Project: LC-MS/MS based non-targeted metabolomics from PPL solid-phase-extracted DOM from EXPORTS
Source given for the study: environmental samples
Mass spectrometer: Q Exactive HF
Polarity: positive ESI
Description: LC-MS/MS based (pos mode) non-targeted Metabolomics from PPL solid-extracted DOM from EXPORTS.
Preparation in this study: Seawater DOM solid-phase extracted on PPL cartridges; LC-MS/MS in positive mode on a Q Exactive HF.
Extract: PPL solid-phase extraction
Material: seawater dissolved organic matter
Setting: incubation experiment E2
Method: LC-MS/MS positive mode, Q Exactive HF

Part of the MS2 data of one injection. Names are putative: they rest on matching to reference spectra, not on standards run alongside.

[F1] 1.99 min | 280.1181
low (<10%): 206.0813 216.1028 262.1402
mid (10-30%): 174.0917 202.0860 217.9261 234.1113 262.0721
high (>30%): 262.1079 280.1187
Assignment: Composition C14H18NO5+; not identified further. Estimated probability 0.92.
Peak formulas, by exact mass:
  280.1187 = precursor
  262.1079 = C14H16NO4+ loss of H2O
  216.1028 = C13H14NO2+ loss of CH2O2 + H2O
  206.0813 = C11H12NO3+ loss of C3H6O2
  202.0860 = C12H12NO2+ loss of C2H6O3
  174.0917 = C11H12NO+

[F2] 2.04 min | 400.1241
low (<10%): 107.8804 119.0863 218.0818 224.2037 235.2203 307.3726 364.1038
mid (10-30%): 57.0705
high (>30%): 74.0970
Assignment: Level 4: C17H22NO10+.
Peak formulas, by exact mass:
  364.1038 = C17H18NO8+ loss of 2 H2O
  218.0818 = C12H12NO3+
  119.0863 = C9H11+
  57.0705 = C4H9+

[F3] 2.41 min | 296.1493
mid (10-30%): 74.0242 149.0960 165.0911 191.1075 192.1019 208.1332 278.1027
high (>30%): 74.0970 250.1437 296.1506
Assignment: Likely formula C15H21NO5 ([M+H]+, ion C15H22NO5+). Estimated probability 0.93.
Peak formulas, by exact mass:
  296.1506 = precursor
  250.1437 = C14H20NO3+ loss of CH2O2
  208.1332 = C12H18NO2+ loss of C3H4O3
  192.1019 = C11H14NO2+
  191.1075 = C12H15O2+
  165.0911 = C10H13O2+
  149.0960 = C10H13O+
  74.0970 = C4H12N+
  74.0242 = C2H4NO2+

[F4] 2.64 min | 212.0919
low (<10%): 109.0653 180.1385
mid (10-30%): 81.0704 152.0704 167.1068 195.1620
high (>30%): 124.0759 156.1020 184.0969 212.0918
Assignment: Composition C10H14NO4+; not identified further. Estimated probability 0.99.
Peak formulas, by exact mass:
  212.0918 = precursor
  184.0969 = C9H14NO3+ loss of CO
  156.1020 = C8H14NO2+ loss of C2O2
  152.0704 = C8H10NO2+ loss of C2H4O2
  124.0759 = C7H10NO+ loss of C3H4O3
  109.0653 = C7H9O+
  81.0704 = C6H9+

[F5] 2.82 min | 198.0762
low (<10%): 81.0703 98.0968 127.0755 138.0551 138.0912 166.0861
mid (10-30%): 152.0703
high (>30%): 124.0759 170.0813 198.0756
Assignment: Composition C9H12NO4+; not identified further. Estimated probability 1.00.
Peak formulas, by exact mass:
  198.0756 = precursor
  170.0813 = C8H12NO3+ loss of CO
  152.0703 = C8H10NO2+ loss of CH2O2
  138.0551 = C7H8NO2+ loss of C2H4O2
  127.0755 = C7H11O2+ loss of C2HNO2
  124.0759 = C7H10NO+ loss of C2H2O3
  98.0968 = C6H12N+ loss of C3O4
  81.0703 = C6H9+

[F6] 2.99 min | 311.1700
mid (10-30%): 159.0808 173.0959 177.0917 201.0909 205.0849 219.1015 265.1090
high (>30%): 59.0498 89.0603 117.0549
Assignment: Likely formula C13H26O8 ([M+H]+, ion C13H27O8+). Estimated probability 0.92.
Candidates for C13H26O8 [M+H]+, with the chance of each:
  COC(=O)COCCOCCOCCOCCOCCO, p=0.15
  none of these, p=0.85
Peak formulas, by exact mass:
  177.0917 = C11H13O2+
  159.0808 = C11H11O+
  117.0549 = C5H9O3+
  89.0603 = C4H9O2+
  59.0498 = C3H7O+

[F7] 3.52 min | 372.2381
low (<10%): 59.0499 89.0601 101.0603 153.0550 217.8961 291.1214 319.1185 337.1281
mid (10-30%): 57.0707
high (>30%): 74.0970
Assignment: Composition C19H34NO6+; not identified further. Estimated probability 0.97.
Peak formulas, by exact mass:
  101.0603 = C5H9O2+
  57.0707 = C4H9+

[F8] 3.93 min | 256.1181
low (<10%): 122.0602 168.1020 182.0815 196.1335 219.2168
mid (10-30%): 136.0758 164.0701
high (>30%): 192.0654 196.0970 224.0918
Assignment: Likely formula C12H17NO5 ([M+H]+, ion C12H18NO5+). Estimated probability 0.94.
Candidates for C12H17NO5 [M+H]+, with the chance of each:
  COC(=O)CCC1(C)C=C(CC(=O)OC)NC1=O, p=0.08
  COC(=O)C=C1CNC(=O)C1(C)CCC(=O)OC, p=0.06
  COC(=O)CCC1C(=O)NC2(C)OC(=O)CC12C, p=0.04
  none of these, p=0.82
Peak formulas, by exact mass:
  224.0918 = C11H14NO4+ loss of CH4O
  196.0970 = C10H14NO3+ loss of C2H4O2
  192.0654 = C10H10NO3+ loss of C2H8O2
  182.0815 = C9H12NO3+ loss of C3H6O2
  168.1020 = C9H14NO2+ loss of C3H4O3
  136.0758 = C8H10NO+
  122.0602 = C7H8NO+

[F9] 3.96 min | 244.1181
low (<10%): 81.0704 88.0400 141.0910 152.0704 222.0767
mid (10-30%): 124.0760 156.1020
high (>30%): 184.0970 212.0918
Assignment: Likely formula C11H17NO5 ([M+H]+, ion C11H18NO5+). Class: Carboxylic acids and derivatives. Estimated probability 0.97.
Peak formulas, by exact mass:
  212.0918 = C10H14NO4+ loss of CH4O
  184.0970 = C9H14NO3+ loss of C2H4O2
  156.1020 = C8H14NO2+ loss of C3H4O3
  152.0704 = C8H10NO2+ loss of C3H8O3
  124.0760 = C7H10NO+

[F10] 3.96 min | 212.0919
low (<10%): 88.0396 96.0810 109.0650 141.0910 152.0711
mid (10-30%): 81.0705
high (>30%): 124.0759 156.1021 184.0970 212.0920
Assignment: Composition C10H14NO4+; not identified further. Estimated probability 0.99. May be an in-source fragment of F9.
Peak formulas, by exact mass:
  212.0920 = precursor
  184.0970 = C9H14NO3+ loss of CO
  156.1021 = C8H14NO2+ loss of C2O2
  152.0711 = C8H10NO2+ loss of C2H4O2
  141.0910 = C8H13O2+ loss of C2HNO2
  124.0759 = C7H10NO+ loss of C3H4O3
  109.0650 = C7H9O+
  88.0396 = C3H6NO2+
  81.0705 = C6H9+

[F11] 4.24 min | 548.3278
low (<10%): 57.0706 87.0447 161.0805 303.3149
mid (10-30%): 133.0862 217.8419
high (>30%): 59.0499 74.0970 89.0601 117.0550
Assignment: Composition C23H50NO13+; not identified further. Estimated probability 0.98.
Peak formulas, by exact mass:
  161.0805 = C7H13O4+
  133.0862 = C6H13O3+
  117.0550 = C5H9O3+
  89.0601 = C4H9O2+
  87.0447 = C4H7O2+
  59.0499 = C3H7O+
  57.0706 = C4H9+

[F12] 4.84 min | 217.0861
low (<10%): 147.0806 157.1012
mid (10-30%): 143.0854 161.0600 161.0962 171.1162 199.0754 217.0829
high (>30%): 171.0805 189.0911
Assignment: Composition C13H13O3+; not identified further. Estimated probability 1.00.
Peak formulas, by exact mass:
  199.0754 = C13H11O2+ loss of H2O
  189.0911 = C12H13O2+ loss of CO
  171.0805 = C12H11O+ loss of CH2O2
  161.0962 = C11H13O+ loss of C2O2
  161.0600 = C10H9O2+ loss of C3H4O
  147.0806 = C10H11O+ loss of C3H2O2
  143.0854 = C11H11+ loss of C2H2O3

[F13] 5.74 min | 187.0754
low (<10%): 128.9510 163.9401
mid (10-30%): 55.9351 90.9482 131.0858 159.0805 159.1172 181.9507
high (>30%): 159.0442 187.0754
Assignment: Composition C12H11O2+; not identified further. Estimated probability 0.94.
Peak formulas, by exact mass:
  187.0754 = precursor
  159.0805 = C11H11O+ loss of CO
  159.0442 = C10H7O2+ loss of C2H4
  131.0858 = C10H11+ loss of C2O2

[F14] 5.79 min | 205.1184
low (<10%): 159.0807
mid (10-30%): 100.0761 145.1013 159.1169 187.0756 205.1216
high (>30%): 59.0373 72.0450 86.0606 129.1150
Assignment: Likely formula C8H16N2O4 ([M+H]+, ion C8H17N2O4+). Estimated probability 0.96.
Candidates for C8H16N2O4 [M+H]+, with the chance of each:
  (8-amino-8-oxooctyl) nitrate, NC(=O)CCCCCCCO[N+](=O)[O-], p=0.37
  none of these, p=0.63
Peak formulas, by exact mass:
  100.0761 = C5H10NO+
  86.0606 = C4H8NO+
  72.0450 = C3H6NO+

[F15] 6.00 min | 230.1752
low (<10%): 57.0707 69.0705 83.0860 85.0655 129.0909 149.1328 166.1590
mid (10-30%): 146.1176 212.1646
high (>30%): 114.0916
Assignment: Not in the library, but it fragments like a known compound (CCCCC(=O)NCCCCCC(=O)O) offset by +14.0157 = +CH2. Ion C12H24NO3+, neutral C12H23NO3. The formula is firmer than the structure.
Peak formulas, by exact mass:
  146.1176 = C7H16NO2+ loss of C5H8O
  114.0916 = C6H12NO+
  85.0655 = C5H9O+
  83.0860 = C6H11+
  69.0705 = C5H9+
  57.0707 = C4H9+

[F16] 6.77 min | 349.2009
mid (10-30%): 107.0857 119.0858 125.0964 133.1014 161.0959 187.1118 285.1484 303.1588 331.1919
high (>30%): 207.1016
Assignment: Composition C20H29O5+; not identified further. Estimated probability 1.00.
Peak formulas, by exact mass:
  331.1919 = C20H27O4+ loss of H2O
  207.1016 = C12H15O3+
  187.1118 = C13H15O+
  161.0959 = C11H13O+
  133.1014 = C10H13+
  125.0964 = C8H13O+
  119.0858 = C9H11+
  107.0857 = C8H11+

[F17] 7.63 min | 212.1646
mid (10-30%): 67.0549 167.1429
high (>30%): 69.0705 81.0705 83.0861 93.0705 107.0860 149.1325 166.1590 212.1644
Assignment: Composition C12H22NO2+; not identified further. Estimated probability 1.00.
Candidates, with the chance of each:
  azacyclotridecane-2,13-dione, O=C1CCCCCCCCCCC(=O)N1 as [M+H]+, p=0.16
  12-amino-12-oxododecanoic acid, NC(=O)CCCCCCCCCCC(=O)O as [M+H-H2O]+ (in silico), p=0.09
  none of these, p=0.75
Peak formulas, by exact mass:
  212.1644 = precursor
  167.1429 = C11H19O+ loss of CH3NO
  166.1590 = C11H20N+ loss of CH2O2
  149.1325 = C11H17+ loss of CH5NO2
  107.0860 = C8H11+
  93.0705 = C7H9+
  83.0861 = C6H11+
  81.0705 = C6H9+
  69.0705 = C5H9+
  67.0549 = C5H7+

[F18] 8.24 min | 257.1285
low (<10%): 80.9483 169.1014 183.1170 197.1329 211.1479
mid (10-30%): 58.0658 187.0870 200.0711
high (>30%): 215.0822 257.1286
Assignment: Formula C15H16N2O2, ion [M+H]+. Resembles IPPD-Q (CC(C)NC1=CC(=O)C(Nc2ccccc2)=CC1=O) but not peak for peak; possibly an isomer.
Peak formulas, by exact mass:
  257.1286 = precursor
  215.0822 = C12H11N2O2+ loss of C3H6
  200.0711 = C12H10NO2+ loss of C3H7N
  187.0870 = C11H11N2O+ loss of C4H6O
  58.0658 = C3H8N+

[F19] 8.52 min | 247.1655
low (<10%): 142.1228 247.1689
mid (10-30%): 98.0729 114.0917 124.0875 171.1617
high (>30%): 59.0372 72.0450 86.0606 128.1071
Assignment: Likely formula C11H22N2O4 ([M+H]+, ion C11H23N2O4+). Estimated probability 0.98.
Candidates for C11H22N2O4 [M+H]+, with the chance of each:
  NC(=O)CCCCCCCCCCO[N+](=O)[O-] (in silico), p=0.10
  none of these, p=0.90
Peak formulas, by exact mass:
  247.1689 = precursor
  142.1228 = C8H16NO+
  128.1071 = C7H14NO+
  114.0917 = C6H12NO+
  86.0606 = C4H8NO+
  72.0450 = C3H6NO+

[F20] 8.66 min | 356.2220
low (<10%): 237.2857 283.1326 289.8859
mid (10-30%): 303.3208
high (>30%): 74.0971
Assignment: Composition C22H30NO3+; not identified further. Estimated probability 0.91.
Peak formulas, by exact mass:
  74.0971 = C4H12N+
